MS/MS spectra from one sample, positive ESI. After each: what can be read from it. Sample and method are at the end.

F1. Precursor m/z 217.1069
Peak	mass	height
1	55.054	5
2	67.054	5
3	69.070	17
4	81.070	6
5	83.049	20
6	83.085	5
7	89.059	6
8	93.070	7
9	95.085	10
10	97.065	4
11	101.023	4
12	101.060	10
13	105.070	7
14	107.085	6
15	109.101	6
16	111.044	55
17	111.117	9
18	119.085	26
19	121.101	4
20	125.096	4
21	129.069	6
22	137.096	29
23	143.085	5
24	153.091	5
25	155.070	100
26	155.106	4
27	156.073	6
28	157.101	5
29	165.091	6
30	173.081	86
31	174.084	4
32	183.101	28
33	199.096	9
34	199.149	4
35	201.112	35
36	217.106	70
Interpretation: Ion formula probably C10H17O5+. It comes off at 533 s.
Peaks: 55.054 C4H7+; 67.054 C5H7+; 69.070 C5H9+; 81.070 C6H9+; 83.049 C5H7O+; 83.085 C6H11+; 89.059 C4H9O2+; 93.070 C7H9+; 95.085 C7H11+; 97.065 C6H9O+; 101.060 C5H9O2+; 105.070 C8H9+; 107.085 C8H11+; 109.101 C8H13+; 111.044 C6H7O2+; 111.117 C8H15+; 119.085 C9H11+ (CH6O5 lost); 125.096 C8H13O+ (C2H4O4 lost); 137.096 C9H13O+ (CH4O4 lost); 153.091 C9H13O2+ (CH2O2 + H2O lost); 155.070 C8H11O3+ (C2H6O2 lost); 155.106 C9H15O2+ (CH2O3 lost); 173.081 C8H13O4+ (C2H4O lost); 199.096 C10H15O4+ (H2O lost); 217.106 C10H17O5+ (precursor)

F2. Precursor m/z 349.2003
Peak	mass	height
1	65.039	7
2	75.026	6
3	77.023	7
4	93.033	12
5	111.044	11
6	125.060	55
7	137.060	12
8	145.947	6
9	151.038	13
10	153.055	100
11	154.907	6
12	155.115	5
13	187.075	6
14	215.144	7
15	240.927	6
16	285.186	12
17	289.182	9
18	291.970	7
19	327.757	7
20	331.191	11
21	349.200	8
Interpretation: Ion formula C20H29O5+; adduct and structure open. It comes off at 529 s.
Chance of each structure for C20H28O5 [M+H]+: COc1cc(C=O)ccc1OC(=O)CCCCCCCCCCC=O (in silico) 0.12; none of these 0.88
Peaks: 65.039 C5H5+; 77.023 C2H5O3+; 93.033 C6H5O+; 111.044 C6H7O2+; 125.060 C7H9O2+; 137.060 C8H9O2+; 151.038 C8H7O3+; 153.055 C8H9O3+; 187.075 C12H11O2+; 215.144 C15H19O+; 349.200 C20H29O5+ (precursor)

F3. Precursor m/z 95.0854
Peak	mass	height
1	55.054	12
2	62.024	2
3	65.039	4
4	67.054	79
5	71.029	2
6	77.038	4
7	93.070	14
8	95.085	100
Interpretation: Ion formula C7H11+; adduct and structure open. It comes off at 531 s.
Peaks: 55.054 C4H7+ (C3H4 lost); 65.039 C5H5+ (C2H6 lost); 67.054 C5H7+ (C2H4 lost); 95.085 C7H11+ (precursor)

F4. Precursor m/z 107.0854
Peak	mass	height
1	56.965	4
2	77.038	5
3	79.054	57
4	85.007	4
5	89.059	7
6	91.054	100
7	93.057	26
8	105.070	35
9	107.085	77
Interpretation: Ion formula C8H11+; adduct and structure open. It comes off at 523 s.
Chance of each structure for C8H12O [M+H-H2O]+: 2,5-dimethylcyclohexa-2,4-dien-1-ol, CC1=CC=C(C)C(O)C1 0.07; 1,5-dimethylcyclohexa-2,4-dien-1-ol, CC1=CC=CC(C)(O)C1 0.06; 1,4-dimethylcyclohexa-2,4-dien-1-ol, CC1=CCC(C)(O)C=C1 0.05; none of these 0.82
Peaks: 77.038 C6H5+ (C2H6 lost); 79.054 C6H7+ (C2H4 lost); 91.054 C7H7+ (CH4 lost); 107.085 C8H11+ (precursor)

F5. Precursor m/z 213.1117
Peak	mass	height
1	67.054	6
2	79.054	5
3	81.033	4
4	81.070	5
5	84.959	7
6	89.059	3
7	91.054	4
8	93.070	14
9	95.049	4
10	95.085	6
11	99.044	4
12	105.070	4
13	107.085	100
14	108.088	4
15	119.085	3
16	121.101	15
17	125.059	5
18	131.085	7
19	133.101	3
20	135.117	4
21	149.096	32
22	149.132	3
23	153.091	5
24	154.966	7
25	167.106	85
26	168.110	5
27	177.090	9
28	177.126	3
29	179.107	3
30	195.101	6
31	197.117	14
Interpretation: Likely formula C11H16O4 ([M+H]+, ion C11H17O4+). It comes off at 527 s.
Peaks: 67.054 C5H7+; 79.054 C6H7+; 81.033 C5H5O+; 81.070 C6H9+; 93.070 C7H9+; 95.049 C6H7O+; 95.085 C7H11+; 107.085 C8H11+; 121.101 C9H13+ (C2H4O4 lost); 125.059 C7H9O2+ (C4H8O2 lost); 131.085 C10H11+ (CH6O4 lost); 149.096 C10H13O+ (CH2O2 + H2O lost); 153.091 C9H13O2+ (C2H4O2 lost); 167.106 C10H15O2+ (CH2O2 lost); 195.101 C11H15O3+ (H2O lost)

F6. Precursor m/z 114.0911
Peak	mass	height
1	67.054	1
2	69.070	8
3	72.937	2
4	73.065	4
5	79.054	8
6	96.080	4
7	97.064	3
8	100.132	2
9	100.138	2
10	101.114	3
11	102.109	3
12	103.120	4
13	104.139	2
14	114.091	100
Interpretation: Ion formula C6H12NO+; adduct and structure open. It comes off at 528 s.
Peaks: 67.054 C5H7+ (CH5NO lost); 69.070 C5H9+ (CH3NO lost); 73.065 C4H9O+ (C2H3N lost); 79.054 C6H7+ (H2O + NH3 lost); 96.080 C6H10N+ (H2O lost); 97.064 C6H9O+ (NH3 lost); 114.091 C6H12NO+ (precursor)

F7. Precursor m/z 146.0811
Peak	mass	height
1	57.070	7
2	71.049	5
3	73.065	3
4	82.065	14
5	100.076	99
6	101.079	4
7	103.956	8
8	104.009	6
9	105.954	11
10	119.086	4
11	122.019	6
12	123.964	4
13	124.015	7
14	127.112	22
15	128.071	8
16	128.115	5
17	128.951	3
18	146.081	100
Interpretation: Likely formula C6H11NO3 ([M+H]+, ion C6H12NO3+). Likely class: Carboxylic acids and derivatives. It comes off at 531 s.
Chance of each structure for C6H11NO3 [M+H]+: CN1CC(O)CC1C(=O)O 0.05; O=C(O)C1CCC(O)CN1 0.05; O=C(O)C1CC(O)CCN1 0.03; none of these 0.87
Peaks: 57.070 C4H9+ (C2H3NO3 lost); 71.049 C4H7O+ (C2H5NO2 lost); 82.065 C5H8N+ (CH2O2 + H2O lost); 100.076 C5H10NO+ (CH2O2 lost); 128.071 C6H10NO2+ (H2O lost); 146.081 C6H12NO3+ (precursor)

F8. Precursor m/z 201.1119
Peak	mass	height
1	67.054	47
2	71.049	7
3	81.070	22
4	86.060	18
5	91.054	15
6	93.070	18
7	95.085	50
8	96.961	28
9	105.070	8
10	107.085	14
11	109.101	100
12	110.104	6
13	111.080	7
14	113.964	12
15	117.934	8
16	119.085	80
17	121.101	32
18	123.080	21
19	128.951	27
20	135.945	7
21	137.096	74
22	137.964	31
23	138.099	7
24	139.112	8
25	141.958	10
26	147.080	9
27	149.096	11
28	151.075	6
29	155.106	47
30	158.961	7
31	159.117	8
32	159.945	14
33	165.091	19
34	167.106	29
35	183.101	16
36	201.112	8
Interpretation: Ion formula C10H17O4+; adduct and structure open. It comes off at 531 s.
Peaks: 67.054 C5H7+; 71.049 C4H7O+; 81.070 C6H9+; 91.054 C7H7+; 93.070 C7H9+; 95.085 C7H11+; 105.070 C8H9+ (C2H8O4 lost); 107.085 C8H11+ (C2H6O4 lost); 109.101 C8H13+ (C2H4O4 lost); 111.080 C7H11O+ (C3H6O3 lost); 119.085 C9H11+ (CH6O4 lost); 121.101 C9H13+ (CH4O4 lost); 123.080 C8H11O+ (C2H6O3 lost); 137.096 C9H13O+ (CH2O2 + H2O lost); 139.112 C9H15O+ (CH2O3 lost); 147.080 C10H11O+ (3 H2O lost); 151.075 C9H11O2+ (CH6O2 lost); 155.106 C9H15O2+ (CH2O2 lost); 165.091 C10H13O2+ (2 H2O lost); 183.101 C10H15O3+ (H2O lost); 201.112 C10H17O4+ (precursor)

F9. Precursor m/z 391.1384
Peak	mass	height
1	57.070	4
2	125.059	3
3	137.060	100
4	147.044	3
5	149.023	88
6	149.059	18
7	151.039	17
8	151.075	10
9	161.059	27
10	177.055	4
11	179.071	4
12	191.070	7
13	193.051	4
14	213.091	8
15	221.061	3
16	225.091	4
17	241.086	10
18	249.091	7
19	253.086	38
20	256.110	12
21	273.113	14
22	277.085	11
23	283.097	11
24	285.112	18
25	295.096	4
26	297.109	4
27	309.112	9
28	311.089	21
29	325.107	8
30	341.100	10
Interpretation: Likely formula C20H22O8 ([M+H]+, ion C20H23O8+). It comes off at 532 s.
Peaks: 137.060 C8H9O2+; 149.023 C8H5O3+; 149.059 C9H9O2+; 151.039 C8H7O3+; 151.075 C9H11O2+; 161.059 C10H9O2+; 179.071 C10H11O3+; 191.070 C11H11O3+; 213.091 C14H13O2+; 241.086 C15H13O3+; 249.091 C17H13O2+; 253.086 C16H13O3+; 256.110 C16H16O3+•; 273.113 C16H17O4+; 277.085 C18H13O3+; 283.097 C17H15O4+; 285.112 C17H17O4+; 309.112 C19H17O4+ (CH6O4 lost); 325.107 C19H17O5+ (CH6O3 lost); 341.100 C19H17O6+ (CH6O2 lost)

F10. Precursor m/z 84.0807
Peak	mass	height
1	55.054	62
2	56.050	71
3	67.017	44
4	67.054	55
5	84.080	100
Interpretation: Ion formula C5H10N+; adduct and structure open. It comes off at 523 s.
Peaks: 55.054 C4H7+ (CH3N lost); 56.050 C3H6N+ (C2H4 lost); 67.054 C5H7+ (NH3 lost); 84.080 C5H10N+ (precursor)

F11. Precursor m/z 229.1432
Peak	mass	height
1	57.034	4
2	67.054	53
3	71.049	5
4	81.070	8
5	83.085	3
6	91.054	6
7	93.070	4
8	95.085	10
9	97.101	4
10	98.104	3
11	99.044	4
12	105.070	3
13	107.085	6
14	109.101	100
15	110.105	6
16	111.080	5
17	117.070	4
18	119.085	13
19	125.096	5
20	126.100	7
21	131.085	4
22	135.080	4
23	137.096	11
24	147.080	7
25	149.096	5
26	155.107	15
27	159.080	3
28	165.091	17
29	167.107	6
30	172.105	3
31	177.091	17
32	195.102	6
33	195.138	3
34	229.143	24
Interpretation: Likely formula C12H20O4 ([M+H]+, ion C12H21O4+). It comes off at 534 s.
Peaks: 67.054 C5H7+; 71.049 C4H7O+; 81.070 C6H9+; 91.054 C7H7+; 95.085 C7H11+; 97.101 C7H13+; 107.085 C8H11+; 109.101 C8H13+; 111.080 C7H11O+; 117.070 C9H9+; 119.085 C9H11+; 125.096 C8H13O+; 137.096 C9H13O+ (C3H8O3 lost); 147.080 C10H11O+ (C2H10O3 lost); 149.096 C10H13O+ (C2H8O3 lost); 155.107 C9H15O2+ (C3H6O2 lost); 165.091 C10H13O2+ (C2H8O2 lost); 167.107 C10H15O2+ (C2H6O2 lost); 177.091 C11H13O2+ (CH8O2 lost); 195.102 C11H15O3+ (CH6O lost); 229.143 C12H21O4+ (precursor)

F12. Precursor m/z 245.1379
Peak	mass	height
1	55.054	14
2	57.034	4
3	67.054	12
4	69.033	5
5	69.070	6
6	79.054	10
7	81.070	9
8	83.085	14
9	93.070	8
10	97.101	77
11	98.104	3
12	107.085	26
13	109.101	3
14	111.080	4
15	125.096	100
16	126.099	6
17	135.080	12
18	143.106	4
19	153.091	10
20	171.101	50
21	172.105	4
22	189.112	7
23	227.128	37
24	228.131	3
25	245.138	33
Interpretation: Ion formula C12H21O5+; adduct and structure open. It comes off at 536 s.
Peaks: 55.054 C4H7+; 67.054 C5H7+; 69.033 C4H5O+; 69.070 C5H9+; 79.054 C6H7+; 81.070 C6H9+; 83.085 C6H11+; 93.070 C7H9+; 97.101 C7H13+; 107.085 C8H11+; 125.096 C8H13O+; 135.080 C9H11O+; 153.091 C9H13O2+ (C3H8O3 lost); 171.101 C9H15O3+ (C3H6O2 lost); 189.112 C9H17O4+ (C3H4O lost); 227.128 C12H19O4+ (H2O lost); 245.138 C12H21O5+ (precursor)

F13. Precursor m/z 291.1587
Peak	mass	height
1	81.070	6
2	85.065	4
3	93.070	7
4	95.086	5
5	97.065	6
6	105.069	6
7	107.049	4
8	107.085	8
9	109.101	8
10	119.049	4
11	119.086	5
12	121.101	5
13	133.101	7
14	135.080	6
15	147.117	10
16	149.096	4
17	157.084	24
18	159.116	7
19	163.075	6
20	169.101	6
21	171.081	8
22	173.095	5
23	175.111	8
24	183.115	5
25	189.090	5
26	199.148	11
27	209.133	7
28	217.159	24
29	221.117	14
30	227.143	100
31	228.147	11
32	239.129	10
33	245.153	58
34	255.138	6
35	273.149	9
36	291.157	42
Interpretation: Ion formula C17H23O4+; adduct and structure open. It comes off at 536 s.
Peaks: 81.070 C6H9+; 85.065 C5H9O+; 93.070 C7H9+; 95.086 C7H11+; 97.065 C6H9O+; 105.069 C8H9+; 107.085 C8H11+; 109.101 C8H13+; 119.049 C8H7O+; 119.086 C9H11+; 121.101 C9H13+; 133.101 C10H13+; 135.080 C9H11O+; 147.117 C11H15+; 149.096 C10H13O+; 159.116 C12H15+; 163.075 C10H11O2+; 169.101 C13H13+; 175.111 C12H15O+; 189.090 C12H13O2+; 199.148 C15H19+ (C2H4O4 lost); 217.159 C15H21O+ (C2H2O3 lost); 221.117 C13H17O3+ (C4H6O lost); 227.143 C16H19O+ (CH2O2 + H2O lost); 245.153 C16H21O2+ (CH2O2 lost); 255.138 C17H19O2+ (2 H2O lost); 273.149 C17H21O3+ (H2O lost); 291.157 C17H23O4+ (precursor)

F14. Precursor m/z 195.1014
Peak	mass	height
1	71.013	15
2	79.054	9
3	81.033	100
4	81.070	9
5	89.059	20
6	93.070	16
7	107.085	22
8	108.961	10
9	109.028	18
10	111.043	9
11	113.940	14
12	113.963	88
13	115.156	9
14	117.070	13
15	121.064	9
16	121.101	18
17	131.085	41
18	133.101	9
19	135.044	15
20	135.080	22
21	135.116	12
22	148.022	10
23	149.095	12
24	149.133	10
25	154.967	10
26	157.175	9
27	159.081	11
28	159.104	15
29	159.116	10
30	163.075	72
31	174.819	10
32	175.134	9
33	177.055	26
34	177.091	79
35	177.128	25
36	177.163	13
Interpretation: Likely formula C11H14O3 ([M+H]+, ion C11H15O3+). It comes off at 537 s.
Peaks: 71.013 C3H3O2+; 79.054 C6H7+; 81.033 C5H5O+; 81.070 C6H9+; 93.070 C7H9+; 107.085 C8H11+ (C3H4O3 lost); 109.028 C6H5O2+ (C5H10O lost); 111.043 C6H7O2+ (C5H8O lost); 117.070 C9H9+ (C2H6O3 lost); 121.064 C8H9O+ (C3H6O2 lost); 121.101 C9H13+ (C2H2O3 lost); 131.085 C10H11+ (CH2O2 + H2O lost); 133.101 C10H13+ (CH2O3 lost); 135.044 C8H7O2+ (C3H8O lost); 135.080 C9H11O+ (C2H4O2 lost); 149.095 C10H13O+ (CH2O2 lost); 159.081 C11H11O+ (2 H2O lost); 163.075 C10H11O2+ (CH4O lost); 177.091 C11H13O2+ (H2O lost)

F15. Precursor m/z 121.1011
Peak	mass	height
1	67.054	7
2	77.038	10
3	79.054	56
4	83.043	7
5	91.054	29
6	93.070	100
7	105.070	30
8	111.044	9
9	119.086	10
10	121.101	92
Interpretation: Ion formula C9H13+; adduct and structure open. It comes off at 531 s.
Peaks: 67.054 C5H7+ (C4H6 lost); 77.038 C6H5+ (C3H8 lost); 79.054 C6H7+ (C3H6 lost); 91.054 C7H7+ (C2H6 lost); 93.070 C7H9+ (C2H4 lost); 105.070 C8H9+ (CH4 lost); 121.101 C9H13+ (precursor)

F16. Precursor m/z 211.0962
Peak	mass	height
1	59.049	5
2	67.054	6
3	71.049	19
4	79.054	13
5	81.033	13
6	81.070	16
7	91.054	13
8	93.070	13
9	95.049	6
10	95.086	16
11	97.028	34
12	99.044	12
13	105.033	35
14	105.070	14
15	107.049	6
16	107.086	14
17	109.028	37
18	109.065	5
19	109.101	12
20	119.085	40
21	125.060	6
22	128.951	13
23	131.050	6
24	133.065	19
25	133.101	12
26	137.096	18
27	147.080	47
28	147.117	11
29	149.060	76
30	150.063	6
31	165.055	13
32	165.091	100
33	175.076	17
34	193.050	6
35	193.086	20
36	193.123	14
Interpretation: Likely formula C11H14O4 ([M+H]+, ion C11H15O4+). It comes off at 534 s.
Peaks: 59.049 C3H7O+; 67.054 C5H7+; 71.049 C4H7O+; 79.054 C6H7+; 81.033 C5H5O+; 81.070 C6H9+; 91.054 C7H7+; 93.070 C7H9+; 95.049 C6H7O+; 95.086 C7H11+; 97.028 C5H5O2+; 99.044 C5H7O2+; 105.033 C7H5O+; 105.070 C8H9+; 107.049 C7H7O+; 107.086 C8H11+; 109.028 C6H5O2+; 109.065 C7H9O+; 109.101 C8H13+; 119.085 C9H11+ (C2H4O4 lost); 125.060 C7H9O2+ (C4H6O2 lost); 131.050 C9H7O+ (C2H8O3 lost); 133.065 C9H9O+ (C2H6O3 lost); 133.101 C10H13+ (CH2O4 lost); 137.096 C9H13O+ (C2H2O3 lost); 147.080 C10H11O+ (CH2O2 + H2O lost); 149.060 C9H9O2+ (C2H6O2 lost); 165.055 C9H9O3+ (C2H6O lost); 165.091 C10H13O2+ (CH2O2 lost); 175.076 C11H11O2+ (2 H2O lost); 193.086 C11H13O3+ (H2O lost)

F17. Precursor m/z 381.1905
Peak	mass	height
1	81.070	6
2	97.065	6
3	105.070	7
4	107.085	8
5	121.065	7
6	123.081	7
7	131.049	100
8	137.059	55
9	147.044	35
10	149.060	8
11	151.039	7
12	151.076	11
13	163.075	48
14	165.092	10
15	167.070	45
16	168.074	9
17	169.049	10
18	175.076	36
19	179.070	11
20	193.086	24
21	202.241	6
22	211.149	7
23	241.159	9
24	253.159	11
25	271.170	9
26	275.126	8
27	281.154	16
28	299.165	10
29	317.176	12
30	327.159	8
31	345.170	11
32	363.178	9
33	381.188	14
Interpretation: Likely formula C20H28O7 ([M+H]+, ion C20H29O7+). It comes off at 529 s.
Peaks: 81.070 C6H9+; 97.065 C6H9O+; 105.070 C8H9+; 107.085 C8H11+; 121.065 C8H9O+; 123.081 C8H11O+; 131.049 C9H7O+; 137.059 C8H9O2+; 147.044 C9H7O2+; 149.060 C9H9O2+; 151.039 C8H7O3+; 151.076 C9H11O2+; 163.075 C10H11O2+; 167.070 C9H11O3+; 169.049 C8H9O4+; 175.076 C11H11O2+; 179.070 C10H11O3+; 193.086 C11H13O3+; 241.159 C17H21O+; 253.159 C18H21O+; 271.170 C18H23O2+; 275.126 C16H19O4+; 281.154 C19H21O2+; 317.176 C19H25O4+ (CH2O2 + H2O lost); 327.159 C20H23O4+ (3 H2O lost); 345.170 C20H25O5+ (2 H2O lost); 381.188 C20H29O7+ (precursor)

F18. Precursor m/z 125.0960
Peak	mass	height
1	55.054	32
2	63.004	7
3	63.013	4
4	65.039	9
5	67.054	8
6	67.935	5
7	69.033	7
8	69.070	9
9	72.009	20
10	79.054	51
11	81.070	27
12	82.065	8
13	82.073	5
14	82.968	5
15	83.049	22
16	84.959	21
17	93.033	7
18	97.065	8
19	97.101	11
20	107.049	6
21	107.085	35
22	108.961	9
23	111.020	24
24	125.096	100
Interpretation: Ion formula C8H13O+; adduct and structure open. It comes off at 534 s.
Peaks: 55.054 C4H7+ (C4H6O lost); 65.039 C5H5+ (C3H8O lost); 67.054 C5H7+ (C3H6O lost); 69.033 C4H5O+ (C4H8 lost); 69.070 C5H9+ (C3H4O lost); 79.054 C6H7+ (C2H6O lost); 81.070 C6H9+ (C2H4O lost); 83.049 C5H7O+ (C3H6 lost); 97.065 C6H9O+ (C2H4 lost); 97.101 C7H13+ (CO lost); 107.085 C8H11+ (H2O lost); 125.096 C8H13O+ (precursor)

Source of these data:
Organisms in the study include: Bacteria, Fungi
Mass spectrometer: Q Exactive Plus
Sample metadata: material: wood shavings extract; extract: 50% methanol soak; method: reverse phase LC-MS/MS, Q Exactive Plus
Data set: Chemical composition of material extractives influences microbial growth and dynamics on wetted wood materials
Tags: metabolomics, built environment, wood
